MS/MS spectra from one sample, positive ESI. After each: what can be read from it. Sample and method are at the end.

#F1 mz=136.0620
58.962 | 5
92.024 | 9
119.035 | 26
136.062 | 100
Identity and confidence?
Composition C5H6N5+; not identified further. Estimated probability 1.00. tR 1.0 min.
Fragment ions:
  136.062: C5H6N5+ precursor
  119.035: C5H3N4+ (NH3 lost)
  92.024: C4H2N3+ (CH4N2 lost)

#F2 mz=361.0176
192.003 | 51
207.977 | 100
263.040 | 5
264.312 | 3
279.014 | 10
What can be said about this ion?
Unassigned. tR 1.1 min.

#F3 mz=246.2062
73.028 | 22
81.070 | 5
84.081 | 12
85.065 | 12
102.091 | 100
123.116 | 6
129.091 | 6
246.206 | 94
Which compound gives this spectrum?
Composition C13H28NO3+; not identified further. Estimated probability 0.98. tR 1.2 min.
Fragment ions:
  246.206: C13H28NO3+ precursor
  129.091: C7H13O2+
  123.116: C9H15+
  102.091: C5H12NO+
  85.065: C5H9O+
  84.081: C5H10N+
  81.070: C6H9+
  73.028: C3H5O2+

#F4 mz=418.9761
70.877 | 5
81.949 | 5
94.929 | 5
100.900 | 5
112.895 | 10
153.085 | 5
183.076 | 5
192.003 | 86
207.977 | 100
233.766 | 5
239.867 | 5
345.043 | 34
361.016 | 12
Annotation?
Not annotated. tR 1.2 min.

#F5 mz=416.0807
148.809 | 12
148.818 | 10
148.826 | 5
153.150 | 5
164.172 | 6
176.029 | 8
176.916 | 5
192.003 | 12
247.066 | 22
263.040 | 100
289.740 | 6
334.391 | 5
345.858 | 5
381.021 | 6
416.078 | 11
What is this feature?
Unassigned. tR 1.2 min.

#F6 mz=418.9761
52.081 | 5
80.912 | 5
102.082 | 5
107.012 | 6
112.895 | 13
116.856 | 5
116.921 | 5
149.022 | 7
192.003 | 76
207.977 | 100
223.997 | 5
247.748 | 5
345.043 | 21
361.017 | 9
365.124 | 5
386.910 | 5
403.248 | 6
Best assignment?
Unknown. tR 1.3 min.

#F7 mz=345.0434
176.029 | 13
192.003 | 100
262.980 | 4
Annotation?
No confident match or formula. tR 1.3 min.

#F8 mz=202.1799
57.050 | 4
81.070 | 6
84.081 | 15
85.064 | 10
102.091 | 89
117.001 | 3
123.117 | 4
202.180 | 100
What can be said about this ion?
C11H23NO2, seen as [M+H]+. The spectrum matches 4-Hydroxy-1-(2-hydroxyethyl)-2,2,6,6-tetramethylpiperidine, CC1(C)CC(O)CC(C)(C)N1CCO (MSI level 2). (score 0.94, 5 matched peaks). tR 1.5 min.
Fragment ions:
  202.180: C11H24NO2+ precursor
  123.117: C9H15+ (C2H9NO2 lost)
  102.091: C5H12NO+
  85.064: C5H9O+
  84.081: C5H10N+ tetrahydropyridinium (piperidine type)
  81.070: C6H9+

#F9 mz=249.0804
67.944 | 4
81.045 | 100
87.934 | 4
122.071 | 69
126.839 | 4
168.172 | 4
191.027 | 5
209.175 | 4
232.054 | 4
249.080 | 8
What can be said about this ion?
C11H13N4OS+; most likely C11H13N4OS as [M]+. No structure assigned. Likely class: Diazines. Estimated probability 0.90. tR 1.5 min.
Fragment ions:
  249.080: C11H13N4OS+ precursor
  232.054: C11H10N3OS+ (NH3 lost)
  191.027: C9H7N2OS+ (C2H6N2 lost)
  122.071: C6H8N3+
  81.045: C4H5N2+
Candidates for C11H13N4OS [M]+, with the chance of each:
  Cc1ncc(C[n+]2csc(C=O)c2C)c(N)n1 (in silico), p=21%
  other, p=79%

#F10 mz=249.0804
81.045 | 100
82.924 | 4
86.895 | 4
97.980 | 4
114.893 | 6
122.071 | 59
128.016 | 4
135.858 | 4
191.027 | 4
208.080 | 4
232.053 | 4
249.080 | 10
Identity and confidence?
C11H13N4OS+; most likely C11H13N4OS as [M]+. No structure assigned. Likely class: Diazines. Estimated probability 0.91. tR 1.6 min.
Fragment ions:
  249.080: C11H13N4OS+ precursor
  232.053: C11H10N3OS+ (NH3 lost)
  191.027: C9H7N2OS+ (C2H6N2 lost)
  122.071: C6H8N3+
  81.045: C4H5N2+
Candidates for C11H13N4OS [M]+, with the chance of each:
  Cc1ncc(C[n+]2csc(C=O)c2C)c(N)n1 (in silico), p=21%
  other, p=79%

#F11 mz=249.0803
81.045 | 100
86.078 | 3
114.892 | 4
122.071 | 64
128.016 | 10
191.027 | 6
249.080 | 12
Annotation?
C11H13N4OS+; most likely C11H13N4OS as [M]+. No structure assigned. Estimated probability 0.91. tR 1.7 min.
Fragment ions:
  249.080: C11H13N4OS+ precursor
  191.027: C9H7N2OS+ (C2H6N2 lost)
  128.016: C5H6NOS+
  122.071: C6H8N3+
  81.045: C4H5N2+
Candidates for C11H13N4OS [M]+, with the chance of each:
  Cc1ncc(C[n+]2csc(C=O)c2C)c(N)n1 (in silico), p=21%
  other, p=79%

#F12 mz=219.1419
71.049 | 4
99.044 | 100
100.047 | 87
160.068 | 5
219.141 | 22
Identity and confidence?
No annotation. tR 1.8 min.

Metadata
Acquired on: Thermo Fusion
Method: positive ion mode
Material: metabolite standards
Run type: standard
Data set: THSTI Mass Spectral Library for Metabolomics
Keywords: metabolomics, standards
